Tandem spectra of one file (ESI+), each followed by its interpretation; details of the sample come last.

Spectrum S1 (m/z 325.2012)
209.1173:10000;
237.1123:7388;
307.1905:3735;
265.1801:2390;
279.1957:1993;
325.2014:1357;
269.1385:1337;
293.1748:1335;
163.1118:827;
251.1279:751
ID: Ion formula C18H29O5+; adduct and structure open. tR 9.7 min.
Peak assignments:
m/z 325.2014 C18H29O5+ (precursor)
m/z 307.1905 C18H27O4+ (H2O lost)
m/z 293.1748 C17H25O4+ (CH4O lost)
m/z 279.1957 C17H27O3+ (CH2O2 lost)
m/z 269.1385 C14H21O5+ (C4H8 lost)
m/z 265.1801 C16H25O3+ (C2H4O2 lost)
m/z 251.1279 C14H19O4+ (C4H10O lost)
m/z 237.1123 C13H17O4+ (C5H12O lost)
m/z 209.1173 C12H17O3+
m/z 163.1118 C11H15O+

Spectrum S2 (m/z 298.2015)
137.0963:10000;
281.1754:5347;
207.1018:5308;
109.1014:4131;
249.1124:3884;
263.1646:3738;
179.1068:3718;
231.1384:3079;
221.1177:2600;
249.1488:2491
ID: Likely formula C16H24O4 ([M+NH4]+, ion C16H28NO4+). tR 9.7 min.
Peak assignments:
m/z 281.1754 C16H25O4+ (NH3 lost)
m/z 263.1646 C16H23O3+ (H2O + NH3 lost)
m/z 249.1488 C15H21O3+ (CH7NO lost)
m/z 231.1384 C15H19O2+ (CH9NO2 lost)
m/z 221.1177 C13H17O3+ (C3H11NO lost)
m/z 179.1068 C11H15O2+
m/z 137.0963 C9H13O+
m/z 109.1014 C8H13+

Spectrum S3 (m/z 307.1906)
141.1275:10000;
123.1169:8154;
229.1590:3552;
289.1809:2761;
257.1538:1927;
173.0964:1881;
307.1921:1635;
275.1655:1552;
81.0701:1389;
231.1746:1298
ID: Ion formula C18H27O4+; adduct and structure open. tR 9.9 min.
Peak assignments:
m/z 307.1921 C18H27O4+ (precursor)
m/z 289.1809 C18H25O3+ (H2O lost)
m/z 257.1538 C17H21O2+ (CH6O2 lost)
m/z 231.1746 C16H23O+ (C2H4O3 lost)
m/z 229.1590 C16H21O+ (C2H6O3 lost)
m/z 173.0964 C12H13O+
m/z 141.1275 C9H17O+
m/z 123.1169 C9H15+
m/z 81.0701 C6H9+

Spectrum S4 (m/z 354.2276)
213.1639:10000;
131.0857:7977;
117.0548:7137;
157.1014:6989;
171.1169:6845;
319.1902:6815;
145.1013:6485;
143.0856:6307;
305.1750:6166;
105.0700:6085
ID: Ion formula C19H32NO5+; adduct and structure open. tR 9.9 min.
Peak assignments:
m/z 319.1902 C19H27O4+ (H2O + NH3 lost)
m/z 305.1750 C18H25O4+ (CH7NO lost)
m/z 213.1639 C16H21+
m/z 171.1169 C13H15+
m/z 157.1014 C12H13+
m/z 145.1013 C11H13+
m/z 143.0856 C11H11+
m/z 131.0857 C10H11+
m/z 117.0548 C5H9O3+
m/z 105.0700 C8H9+

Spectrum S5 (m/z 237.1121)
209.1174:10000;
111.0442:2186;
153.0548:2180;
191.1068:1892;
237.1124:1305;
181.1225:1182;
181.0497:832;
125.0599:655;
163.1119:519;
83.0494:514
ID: Ion formula C13H17O4+; adduct and structure open. tR 10.0 min.
Peak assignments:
m/z 237.1124 C13H17O4+ (precursor)
m/z 209.1174 C12H17O3+ (CO lost)
m/z 191.1068 C12H15O2+ (CH2O2 lost)
m/z 181.1225 C11H17O2+ (C2O2 lost)
m/z 181.0497 C9H9O4+ (C4H8 lost)
m/z 163.1119 C11H15O+ (C2H2O3 lost)
m/z 153.0548 C8H9O3+ (C5H8O lost)
m/z 125.0599 C7H9O2+
m/z 111.0442 C6H7O2+
m/z 83.0494 C5H7O+

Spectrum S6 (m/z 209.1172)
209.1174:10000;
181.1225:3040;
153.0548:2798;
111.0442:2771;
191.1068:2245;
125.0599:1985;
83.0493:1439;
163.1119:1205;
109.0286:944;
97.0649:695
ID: Ion formula C12H17O3+; adduct and structure open. tR 10.0 min.
Peak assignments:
m/z 209.1174 C12H17O3+ (precursor)
m/z 191.1068 C12H15O2+ (H2O lost)
m/z 181.1225 C11H17O2+ (CO lost)
m/z 163.1119 C11H15O+ (CH2O2 lost)
m/z 153.0548 C8H9O3+ (C4H8 lost)
m/z 125.0599 C7H9O2+ (C5H8O lost)
m/z 111.0442 C6H7O2+ (C6H10O lost)
m/z 109.0286 C6H5O2+
m/z 97.0649 C6H9O+
m/z 83.0493 C5H7O+

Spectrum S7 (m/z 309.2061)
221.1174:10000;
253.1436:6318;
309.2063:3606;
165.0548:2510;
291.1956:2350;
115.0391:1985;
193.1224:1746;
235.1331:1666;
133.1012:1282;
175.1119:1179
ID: Ion formula C18H29O4+; adduct and structure open. tR 10.0 min.
Peak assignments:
m/z 309.2063 C18H29O4+ (precursor)
m/z 291.1956 C18H27O3+ (H2O lost)
m/z 253.1436 C14H21O4+ (C4H8 lost)
m/z 235.1331 C14H19O3+ (C4H10O lost)
m/z 221.1174 C13H17O3+ (C5H12O lost)
m/z 193.1224 C12H17O2+
m/z 175.1119 C12H15O+
m/z 165.0548 C9H9O3+
m/z 133.1012 C10H13+
m/z 115.0391 C5H7O3+

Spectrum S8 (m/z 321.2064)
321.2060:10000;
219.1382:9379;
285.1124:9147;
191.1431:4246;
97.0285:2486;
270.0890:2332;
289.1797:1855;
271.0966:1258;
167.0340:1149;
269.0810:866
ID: Ion formula C19H29O4+; adduct and structure open. tR 10.0 min.
Peak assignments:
m/z 321.2060 C19H29O4+ (precursor)
m/z 289.1797 C18H25O3+ (CH4O lost)
m/z 219.1382 C14H19O2+
m/z 191.1431 C13H19O+
m/z 167.0340 C8H7O4+
m/z 97.0285 C5H5O2+

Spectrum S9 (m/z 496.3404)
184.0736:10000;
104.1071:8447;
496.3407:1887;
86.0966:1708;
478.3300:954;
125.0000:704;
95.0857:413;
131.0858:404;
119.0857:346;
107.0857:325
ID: lysophosphatidylcholine; LPC 16:0; C24H50NO7P; [M+H]+. tR 10.1 min.
Peak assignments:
m/z 496.3407 C24H51NO7P+ (precursor)
m/z 478.3300 C24H49NO6P+ (H2O lost)
m/z 184.0736 C5H15NO4P+
m/z 131.0858 C10H11+
m/z 125.0000 C2H6O4P+
m/z 104.1071 C5H14NO+
m/z 95.0857 C7H11+
m/z 86.0966 C5H12N+

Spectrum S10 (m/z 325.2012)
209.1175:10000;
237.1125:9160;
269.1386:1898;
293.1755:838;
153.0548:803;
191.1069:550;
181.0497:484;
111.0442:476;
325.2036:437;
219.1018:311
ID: Tentative composition C18H29O5+. tR 10.1 min.
Peak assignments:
m/z 325.2036 C18H29O5+ (precursor)
m/z 293.1755 C17H25O4+ (CH4O lost)
m/z 269.1386 C14H21O5+ (C4H8 lost)
m/z 237.1125 C13H17O4+ (C5H12O lost)
m/z 209.1175 C12H17O3+
m/z 191.1069 C12H15O2+
m/z 181.0497 C9H9O4+
m/z 153.0548 C8H9O3+
m/z 111.0442 C6H7O2+

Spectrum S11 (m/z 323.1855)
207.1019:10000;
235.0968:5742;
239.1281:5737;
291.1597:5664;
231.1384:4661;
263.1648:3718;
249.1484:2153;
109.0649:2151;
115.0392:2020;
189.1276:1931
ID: Likely formula C18H26O5 ([M+H]+, ion C18H27O5+). tR 10.1 min.
Peak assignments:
m/z 291.1597 C17H23O4+ (CH4O lost)
m/z 263.1648 C16H23O3+ (C2H4O2 lost)
m/z 249.1484 C15H21O3+ (C3H6O2 lost)
m/z 239.1281 C13H19O4+ (C5H8O lost)
m/z 235.0968 C13H15O4+ (C5H12O lost)
m/z 231.1384 C15H19O2+ (C3H8O3 lost)
m/z 207.1019 C12H15O3+
m/z 189.1276 C13H17O+
m/z 115.0392 C5H7O3+
m/z 109.0649 C7H9O+

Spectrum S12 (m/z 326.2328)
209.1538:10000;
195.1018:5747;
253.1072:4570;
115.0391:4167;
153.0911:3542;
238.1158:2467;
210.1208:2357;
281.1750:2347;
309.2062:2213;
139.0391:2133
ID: Ion formula C18H32NO4+; adduct and structure open. tR 10.1 min.
Peak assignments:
m/z 309.2062 C18H29O4+ (NH3 lost)
m/z 281.1750 C16H25O4+ (C2H7N lost)
m/z 209.1538 C13H21O2+
m/z 195.1018 C11H15O3+
m/z 153.0911 C9H13O2+
m/z 139.0391 C7H7O3+
m/z 115.0391 C5H7O3+

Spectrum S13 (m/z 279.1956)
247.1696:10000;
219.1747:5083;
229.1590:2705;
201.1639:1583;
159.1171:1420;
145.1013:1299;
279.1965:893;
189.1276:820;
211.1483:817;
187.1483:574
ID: Ion formula C17H27O3+; adduct and structure open. tR 10.1 min.
Peak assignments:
m/z 279.1965 C17H27O3+ (precursor)
m/z 247.1696 C16H23O2+ (CH4O lost)
m/z 229.1590 C16H21O+ (CH6O2 lost)
m/z 219.1747 C15H23O+ (C2H4O2 lost)
m/z 211.1483 C16H19+ (CH8O3 lost)
m/z 201.1639 C15H21+ (C2H6O3 lost)
m/z 189.1276 C13H17O+ (C4H10O2 lost)
m/z 187.1483 C14H19+ (C3H8O3 lost)
m/z 159.1171 C12H15+
m/z 145.1013 C11H13+

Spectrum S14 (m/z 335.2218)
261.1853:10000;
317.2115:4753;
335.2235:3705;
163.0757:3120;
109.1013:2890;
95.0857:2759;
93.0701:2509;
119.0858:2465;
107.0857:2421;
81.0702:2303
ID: Likely formula C20H30O4 ([M+H]+, ion C20H31O4+). tR 10.3 min.
Peak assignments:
m/z 335.2235 C20H31O4+ (precursor)
m/z 317.2115 C20H29O3+ (H2O lost)
m/z 261.1853 C17H25O2+ (C3H6O2 lost)
m/z 163.0757 C10H11O2+
m/z 119.0858 C9H11+
m/z 109.1013 C8H13+
m/z 107.0857 C8H11+
m/z 95.0857 C7H11+
m/z 93.0701 C7H9+
m/z 81.0702 C6H9+

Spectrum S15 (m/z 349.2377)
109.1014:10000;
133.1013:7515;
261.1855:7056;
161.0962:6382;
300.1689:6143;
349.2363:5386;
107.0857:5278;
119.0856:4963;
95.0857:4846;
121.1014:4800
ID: Ion formula C21H33O4+; adduct and structure open. tR 10.3 min.
Peak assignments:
m/z 349.2363 C21H33O4+ (precursor)
m/z 261.1855 C17H25O2+ (C4H8O2 lost)
m/z 161.0962 C11H13O+
m/z 133.1013 C10H13+
m/z 121.1014 C9H13+
m/z 119.0856 C9H11+
m/z 109.1014 C8H13+
m/z 107.0857 C8H11+
m/z 95.0857 C7H11+

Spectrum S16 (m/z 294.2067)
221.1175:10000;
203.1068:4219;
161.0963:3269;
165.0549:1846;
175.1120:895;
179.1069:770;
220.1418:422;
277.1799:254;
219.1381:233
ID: Ion formula C17H28NO3+; adduct and structure open. tR 10.4 min.
Peak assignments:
m/z 221.1175 C13H17O3+ (C4H11N lost)
m/z 179.1069 C11H15O2+
m/z 175.1120 C12H15O+
m/z 165.0549 C9H9O3+
m/z 161.0963 C11H13O+

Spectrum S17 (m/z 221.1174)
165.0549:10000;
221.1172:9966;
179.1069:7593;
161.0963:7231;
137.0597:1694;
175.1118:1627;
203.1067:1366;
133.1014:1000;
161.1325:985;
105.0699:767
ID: Ion formula C13H17O3+; adduct and structure open. tR 10.4 min.
Peak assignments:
m/z 221.1172 C13H17O3+ (precursor)
m/z 203.1067 C13H15O2+ (H2O lost)
m/z 179.1069 C11H15O2+ (C2H2O lost)
m/z 175.1118 C12H15O+ (CH2O2 lost)
m/z 165.0549 C9H9O3+ (C4H8 lost)
m/z 161.0963 C11H13O+ (C2H4O2 lost)
m/z 137.0597 C8H9O2+ (C5H8O lost)
m/z 133.1014 C10H13+ (C3H4O3 lost)
m/z 105.0699 C8H9+

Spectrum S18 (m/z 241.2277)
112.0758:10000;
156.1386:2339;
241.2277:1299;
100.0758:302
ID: Ion formula C14H29N2O+; adduct and structure open. tR 10.4 min.
Ranked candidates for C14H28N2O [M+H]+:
N,N-dibutylpiperidine-1-carboxamide, CCCCN(CCCC)C(=O)N1CCCCC1 30%
not listed 70%
Peak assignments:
m/z 241.2277 C14H29N2O+ (precursor)
m/z 156.1386 C9H18NO+ (C5H11N lost)
m/z 112.0758 C6H10NO+

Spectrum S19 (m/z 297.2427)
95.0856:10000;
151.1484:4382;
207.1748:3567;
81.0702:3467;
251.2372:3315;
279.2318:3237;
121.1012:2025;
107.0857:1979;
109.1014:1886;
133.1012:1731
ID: Ion formula C18H33O3+; adduct and structure open. tR 10.4 min.
Peak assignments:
m/z 279.2318 C18H31O2+ (H2O lost)
m/z 251.2372 C17H31O+ (CH2O2 lost)
m/z 207.1748 C14H23O+ (C4H10O2 lost)
m/z 151.1484 C11H19+
m/z 133.1012 C10H13+
m/z 121.1012 C9H13+
m/z 109.1014 C8H13+
m/z 107.0857 C8H11+
m/z 95.0856 C7H11+
m/z 81.0702 C6H9+

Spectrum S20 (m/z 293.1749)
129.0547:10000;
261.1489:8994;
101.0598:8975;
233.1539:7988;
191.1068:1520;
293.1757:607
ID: Ion formula C17H25O4+; adduct and structure open. tR 10.5 min.
Peak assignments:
m/z 293.1757 C17H25O4+ (precursor)
m/z 261.1489 C16H21O3+ (CH4O lost)
m/z 233.1539 C15H21O2+ (C2H4O2 lost)
m/z 191.1068 C12H15O2+
m/z 129.0547 C6H9O3+
m/z 101.0598 C5H9O2+

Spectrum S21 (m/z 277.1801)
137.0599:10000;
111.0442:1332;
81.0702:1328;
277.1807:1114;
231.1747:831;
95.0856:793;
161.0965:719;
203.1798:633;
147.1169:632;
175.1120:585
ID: Ion formula C17H25O3+; adduct and structure open. tR 10.6 min.
Peak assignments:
m/z 277.1807 C17H25O3+ (precursor)
m/z 231.1747 C16H23O+ (CH2O2 lost)
m/z 203.1798 C15H23+ (C2H2O3 lost)
m/z 175.1120 C12H15O+
m/z 161.0965 C11H13O+
m/z 147.1169 C11H15+
m/z 137.0599 C8H9O2+
m/z 111.0442 C6H7O2+
m/z 95.0856 C7H11+
m/z 81.0702 C6H9+

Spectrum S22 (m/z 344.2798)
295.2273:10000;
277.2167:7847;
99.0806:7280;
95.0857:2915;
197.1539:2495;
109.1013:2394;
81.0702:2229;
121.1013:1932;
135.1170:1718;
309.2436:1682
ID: Ion formula C19H38NO4+; adduct and structure open. tR 10.6 min.
Peak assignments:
m/z 309.2436 C19H33O3+ (H2O + NH3 lost)
m/z 295.2273 C18H31O3+ (CH7NO lost)
m/z 277.2167 C18H29O2+ (CH9NO2 lost)
m/z 197.1539 C12H21O2+
m/z 135.1170 C10H15+
m/z 121.1013 C9H13+
m/z 109.1013 C8H13+
m/z 99.0806 C6H11O+
m/z 95.0857 C7H11+
m/z 81.0702 C6H9+

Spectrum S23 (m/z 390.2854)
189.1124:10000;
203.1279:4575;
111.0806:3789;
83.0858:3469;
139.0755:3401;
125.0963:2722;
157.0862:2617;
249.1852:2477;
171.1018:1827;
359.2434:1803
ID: Likely formula C20H36O6 ([M+NH4]+, ion C20H40NO6+). tR 10.6 min.
Peak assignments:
m/z 359.2434 C19H35O6+ (CH5N lost)
m/z 203.1279 C10H19O4+
m/z 189.1124 C9H17O4+
m/z 171.1018 C9H15O3+
m/z 157.0862 C8H13O3+
m/z 139.0755 C8H11O2+
m/z 125.0963 C8H13O+
m/z 111.0806 C7H11O+
m/z 83.0858 C6H11+

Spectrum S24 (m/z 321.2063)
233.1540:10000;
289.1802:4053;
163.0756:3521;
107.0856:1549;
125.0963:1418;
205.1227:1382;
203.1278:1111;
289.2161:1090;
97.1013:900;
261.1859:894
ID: Likely formula C19H28O4 ([M+H]+, ion C19H29O4+). tR 10.7 min.
Peak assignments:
m/z 289.1802 C18H25O3+ (CH4O lost)
m/z 261.1859 C17H25O2+ (C2H4O2 lost)
m/z 233.1540 C15H21O2+ (C4H8O2 lost)
m/z 205.1227 C13H17O2+
m/z 203.1278 C10H19O4+
m/z 163.0756 C10H11O2+
m/z 125.0963 C8H13O+
m/z 107.0856 C8H11+
m/z 97.1013 C7H13+

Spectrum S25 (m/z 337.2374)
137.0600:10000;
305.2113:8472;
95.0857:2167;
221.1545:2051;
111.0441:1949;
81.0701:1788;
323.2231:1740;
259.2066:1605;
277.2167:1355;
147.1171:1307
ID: Ion formula C20H33O4+; adduct and structure open. tR 10.9 min.
Peak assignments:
m/z 323.2231 C19H31O4+ (CH2 lost)
m/z 305.2113 C19H29O3+ (CH4O lost)
m/z 277.2167 C18H29O2+ (C2H4O2 lost)
m/z 259.2066 C18H27O+ (C2H6O3 lost)
m/z 221.1545 C14H21O2+
m/z 147.1171 C11H15+
m/z 137.0600 C8H9O2+
m/z 111.0441 C6H7O2+
m/z 95.0857 C7H11+
m/z 81.0701 C6H9+

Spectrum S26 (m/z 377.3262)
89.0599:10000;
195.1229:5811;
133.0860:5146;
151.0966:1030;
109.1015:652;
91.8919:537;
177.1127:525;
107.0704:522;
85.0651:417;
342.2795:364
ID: Likely formula C21H44O5 ([M+H]+, ion C21H45O5+). tR 10.9 min.
Ranked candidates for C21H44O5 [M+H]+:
2-[2-[2-(2-tridecoxyethoxy)ethoxy]ethoxy]ethanol, CCCCCCCCCCCCCOCCOCCOCCOCCO 46%
2-[2-[2-[2-(11-methyldodecoxy)ethoxy]ethoxy]ethoxy]ethanol, CC(C)CCCCCCCCCCOCCOCCOCCOCCO 3%
not listed 51%
Peak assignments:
m/z 195.1229 C8H19O5+
m/z 151.0966 C6H15O4+
m/z 109.1015 C8H13+
m/z 107.0704 C4H11O3+
m/z 85.0651 C5H9O+

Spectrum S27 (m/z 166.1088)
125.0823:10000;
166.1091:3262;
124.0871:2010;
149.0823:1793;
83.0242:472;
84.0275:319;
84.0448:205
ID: Ion formula C7H12N5+; adduct and structure open. tR 12.1 min.
Peak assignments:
m/z 166.1091 C7H12N5+ (precursor)
m/z 149.0823 C7H9N4+ (NH3 lost)
m/z 125.0823 C5H9N4+ (C2H3N lost)
m/z 124.0871 C6H10N3+ (CH2N2 lost)

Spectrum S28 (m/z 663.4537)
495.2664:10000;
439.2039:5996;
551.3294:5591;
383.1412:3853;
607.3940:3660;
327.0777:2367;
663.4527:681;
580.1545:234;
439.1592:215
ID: [M+H]+, C42H63O4P, CC(C)(C)c1ccc(OP(=O)(Oc2ccc(C(C)(C)C)cc2C(C)(C)C)Oc2ccc(C(C)(C)C)cc2C(C)(C)C)c(C(C)(C)C)c1, Tris(2,4-di-tert-butylphenyl)phosphate [level 2]. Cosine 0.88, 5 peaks. tR 12.2 min.
Peak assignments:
m/z 663.4527 C42H64O4P+ (precursor)
m/z 551.3294 C34H48O4P+
m/z 495.2664 C30H40O4P+
m/z 439.2039 C26H32O4P+
m/z 383.1412 C22H24O4P+

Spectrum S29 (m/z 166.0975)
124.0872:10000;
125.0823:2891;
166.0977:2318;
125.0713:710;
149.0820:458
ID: Likely formula C8H11N3O ([M+H]+, ion C8H12N3O+). tR 12.2 min.
Ranked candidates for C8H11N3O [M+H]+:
N-(2,5-dimethylpyrimidin-4-yl)acetamide, CC(=O)Nc1nc(C)ncc1C (in silico) 8%
N-(2,6-dimethylpyrimidin-4-yl)acetamide, CC(=O)Nc1cc(C)nc(C)n1 (in silico) 6%
N-(4,6-dimethylpyrimidin-2-yl)acetamide, CC(=O)Nc1nc(C)cc(C)n1 6%
not listed 80%
Peak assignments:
m/z 166.0977 C8H12N3O+ (precursor)
m/z 125.0713 C6H9N2O+ (C2H3N lost)
m/z 124.0872 C6H10N3+ (C2H2O lost)

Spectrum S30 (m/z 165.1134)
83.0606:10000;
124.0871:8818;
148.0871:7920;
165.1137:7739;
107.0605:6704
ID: Ion formula C8H13N4+; adduct and structure open. tR 13.0 min.
Peak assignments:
m/z 165.1137 C8H13N4+ (precursor)
m/z 148.0871 C8H10N3+ (NH3 lost)
m/z 124.0871 C6H10N3+ (C2H3N lost)
m/z 107.0605 C6H7N2+ (C2H6N2 lost)
m/z 83.0606 C4H7N2+ (C4H6N2 lost)

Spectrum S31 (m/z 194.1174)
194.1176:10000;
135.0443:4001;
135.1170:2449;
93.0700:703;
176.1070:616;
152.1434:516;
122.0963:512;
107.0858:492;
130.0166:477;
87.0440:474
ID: Likely formula C11H15NO2 ([M+H]+, ion C11H16NO2+). tR 13.0 min.
Peak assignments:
m/z 194.1176 C11H16NO2+ (precursor)
m/z 176.1070 C11H14NO+ (H2O lost)
m/z 135.1170 C10H15+ (CHNO2 lost)
m/z 135.0443 C8H7O2+ (C3H9N lost)
m/z 122.0963 C8H12N+ (C3H4O2 lost)
m/z 107.0858 C8H11+ (C3H5NO2 lost)
m/z 93.0700 C7H9+
m/z 87.0440 C4H7O2+

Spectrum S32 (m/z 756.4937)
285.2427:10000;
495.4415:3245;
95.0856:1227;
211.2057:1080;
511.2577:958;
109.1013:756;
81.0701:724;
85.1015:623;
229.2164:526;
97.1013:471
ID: Lipid: SQDG 14:0_14:0 (C37H70O12S, [M+NH4]+). tR 13.0 min.
Peak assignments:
m/z 511.2577 C23H43O10S+
m/z 495.4415 C31H59O4+
m/z 285.2427 C17H33O3+
m/z 229.2164 C14H29O2+
m/z 211.2057 C14H27O+
m/z 109.1013 C8H13+
m/z 97.1013 C7H13+
m/z 95.0856 C7H11+
m/z 85.1015 C6H13+
m/z 81.0701 C6H9+

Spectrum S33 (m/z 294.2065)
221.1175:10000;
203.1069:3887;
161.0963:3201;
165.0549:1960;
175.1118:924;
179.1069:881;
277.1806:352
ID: Ion formula C17H28NO3+; adduct and structure open. tR 13.6 min.
Peak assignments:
m/z 221.1175 C13H17O3+ (C4H11N lost)
m/z 179.1069 C11H15O2+
m/z 175.1118 C12H15O+
m/z 165.0549 C9H9O3+
m/z 161.0963 C11H13O+

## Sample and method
Source given for the study: Ocean Environmental Samples
Acquired on: Q Exactive
Sample: method: Q Exactive LC-MS
Data set: 220420 PlumesBlooms EnvMetabOrbi
